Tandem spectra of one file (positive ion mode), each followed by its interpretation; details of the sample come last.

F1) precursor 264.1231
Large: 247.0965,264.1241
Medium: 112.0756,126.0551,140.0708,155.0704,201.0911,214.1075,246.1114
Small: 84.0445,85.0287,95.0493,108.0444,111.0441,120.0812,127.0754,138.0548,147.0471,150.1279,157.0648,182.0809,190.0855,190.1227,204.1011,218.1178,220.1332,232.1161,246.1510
Composition C14H18NO4+; not identified further. (p = 1.00). RT 2.1 min.
Peaks:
m/z 264.1241 C14H18NO4+ (precursor)
m/z 247.0965 C14H15O4+ (loss of NH3)
m/z 220.1332 C13H18NO2+ (loss of CO2)
m/z 218.1178 C13H16NO2+ (loss of CH2O2)
m/z 214.1075 C10H16NO4+ (loss of C4H2)
m/z 204.1011 C12H14NO2+ (loss of C2H4O2)
m/z 201.0911 C13H13O2+ (loss of CH5NO2)
m/z 190.1227 C12H16NO+ (loss of C2H2O3)
m/z 190.0855 C11H12NO2+ (loss of C3H6O2)
m/z 182.0809 C9H12NO3+ (loss of C5H6O)
m/z 157.0648 C11H9O+
m/z 155.0704 C8H11O3+
m/z 150.1279 C10H16N+
m/z 140.0708 C7H10NO2+
m/z 138.0548 C7H8NO2+
m/z 127.0754 C7H11O2+
m/z 126.0551 C6H8NO2+
m/z 120.0812 C8H10N+
m/z 112.0756 C6H10NO+
m/z 111.0441 C6H7O2+
m/z 108.0444 C6H6NO+
m/z 95.0493 C6H7O+
m/z 85.0287 C4H5O2+
m/z 84.0445 C4H6NO+

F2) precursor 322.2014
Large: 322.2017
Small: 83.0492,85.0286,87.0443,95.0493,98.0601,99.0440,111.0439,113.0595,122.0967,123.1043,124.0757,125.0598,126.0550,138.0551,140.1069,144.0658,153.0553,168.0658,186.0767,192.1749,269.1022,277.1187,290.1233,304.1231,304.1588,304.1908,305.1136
Composition C18H28NO4+; not identified further. (p = 0.91). RT 2.1 min.
Peaks:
m/z 322.2017 C18H28NO4+ (precursor)
m/z 304.1908 C18H26NO3+ (loss of H2O)
m/z 192.1749 C13H22N+
m/z 186.0767 C8H12NO4+
m/z 168.0658 C8H10NO3+
m/z 153.0553 C8H9O3+
m/z 144.0658 C6H10NO3+
m/z 140.1069 C8H14NO+
m/z 138.0551 C7H8NO2+
m/z 126.0550 C6H8NO2+
m/z 125.0598 C7H9O2+
m/z 124.0757 C7H10NO+
m/z 122.0967 C8H12N+
m/z 113.0595 C6H9O2+
m/z 111.0439 C6H7O2+
m/z 99.0440 C5H7O2+
m/z 98.0601 C5H8NO+
m/z 95.0493 C6H7O+
m/z 87.0443 C4H7O2+
m/z 85.0286 C4H5O2+
m/z 83.0492 C5H7O+

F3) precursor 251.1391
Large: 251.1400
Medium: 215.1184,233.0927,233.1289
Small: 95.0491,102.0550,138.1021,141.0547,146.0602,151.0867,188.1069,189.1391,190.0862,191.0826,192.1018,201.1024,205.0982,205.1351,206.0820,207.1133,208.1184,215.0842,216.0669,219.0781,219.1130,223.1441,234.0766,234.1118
Composition C13H19N2O3+; not identified further. (p = 0.95). RT 2.2 min.
Peaks:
m/z 251.1400 C13H19N2O3+ (precursor)
m/z 234.1118 C13H16NO3+ (loss of NH3)
m/z 233.1289 C13H17N2O2+ (loss of H2O)
m/z 223.1441 C12H19N2O2+ (loss of CO)
m/z 219.1130 C12H15N2O2+ (loss of CH4O)
m/z 215.1184 C13H15N2O+ (loss of 2 H2O)
m/z 207.1133 C11H15N2O2+ (loss of C2H4O)
m/z 206.0820 C11H12NO3+ (loss of C2H7N)
m/z 205.0982 C11H13N2O2+ (loss of C2H6O)
m/z 201.1024 C12H13N2O+ (loss of CH6O2)
m/z 192.1018 C11H14NO2+ (loss of C2H5NO)
m/z 191.0826 C10H11N2O2+ (loss of C3H8O)
m/z 190.0862 C11H12NO2+ (loss of C2H7NO)
m/z 189.1391 C12H17N2+ (loss of CH2O3)
m/z 188.1069 C12H14NO+ (loss of CH5NO2)
m/z 151.0867 C8H11N2O+
m/z 146.0602 C9H8NO+
m/z 141.0547 C7H9O3+
m/z 102.0550 C4H8NO2+
m/z 95.0491 C6H7O+

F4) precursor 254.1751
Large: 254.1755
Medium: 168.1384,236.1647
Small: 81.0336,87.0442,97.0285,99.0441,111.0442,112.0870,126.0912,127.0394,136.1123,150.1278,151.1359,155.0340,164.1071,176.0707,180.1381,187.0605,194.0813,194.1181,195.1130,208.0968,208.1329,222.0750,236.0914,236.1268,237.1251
Tentative composition C14H24NO3+. (p = 0.89). RT 2.2 min.
Peaks:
m/z 254.1755 C14H24NO3+ (precursor)
m/z 236.1647 C14H22NO2+ (loss of H2O)
m/z 208.1329 C12H18NO2+ (loss of C2H6O)
m/z 194.1181 C11H16NO2+ (loss of C3H8O)
m/z 180.1381 C11H18NO+ (loss of C3H6O2)
m/z 168.1384 C10H18NO+ (loss of C4H6O2)
m/z 164.1071 C10H14NO+ (loss of C4H10O2)
m/z 150.1278 C10H16N+
m/z 136.1123 C9H14N+
m/z 127.0394 C6H7O3+
m/z 126.0912 C7H12NO+
m/z 111.0442 C6H7O2+
m/z 99.0441 C5H7O2+
m/z 97.0285 C5H5O2+
m/z 87.0442 C4H7O2+
m/z 81.0336 C5H5O+

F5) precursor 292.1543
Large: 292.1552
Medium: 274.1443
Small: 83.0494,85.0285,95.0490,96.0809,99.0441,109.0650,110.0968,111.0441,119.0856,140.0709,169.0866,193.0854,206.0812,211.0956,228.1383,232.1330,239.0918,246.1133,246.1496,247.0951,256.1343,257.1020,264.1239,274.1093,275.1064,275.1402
Likely formula C16H21NO4 ([M+H]+, ion C16H22NO4+). (p = 0.86). RT 2.2 min.
Peaks:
m/z 292.1552 C16H22NO4+ (precursor)
m/z 274.1443 C16H20NO3+ (loss of H2O)
m/z 264.1239 C14H18NO4+ (loss of C2H4)
m/z 256.1343 C16H18NO2+ (loss of 2 H2O)
m/z 246.1496 C15H20NO2+ (loss of CH2O2)
m/z 246.1133 C14H16NO3+ (loss of C2H6O)
m/z 232.1330 C14H18NO2+ (loss of C2H4O2)
m/z 228.1383 C15H18NO+ (loss of CH2O2 + H2O)
m/z 206.0812 C11H12NO3+ (loss of C5H10O)
m/z 193.0854 C11H13O3+ (loss of C5H9NO)
m/z 169.0866 C9H13O3+
m/z 140.0709 C7H10NO2+
m/z 119.0856 C9H11+
m/z 111.0441 C6H7O2+
m/z 110.0968 C7H12N+
m/z 109.0650 C7H9O+
m/z 99.0441 C5H7O2+
m/z 96.0809 C6H10N+
m/z 95.0490 C6H7O+
m/z 85.0285 C4H5O2+
m/z 83.0494 C5H7O+

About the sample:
Acquired on: Q Exactive
Study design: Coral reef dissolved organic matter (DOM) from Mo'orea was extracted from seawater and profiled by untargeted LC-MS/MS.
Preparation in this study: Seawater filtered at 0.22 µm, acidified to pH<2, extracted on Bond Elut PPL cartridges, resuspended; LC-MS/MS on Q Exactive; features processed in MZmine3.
Method: Q Exactive LC-MS/MS, PPL extract
Run type: standard
Dataset: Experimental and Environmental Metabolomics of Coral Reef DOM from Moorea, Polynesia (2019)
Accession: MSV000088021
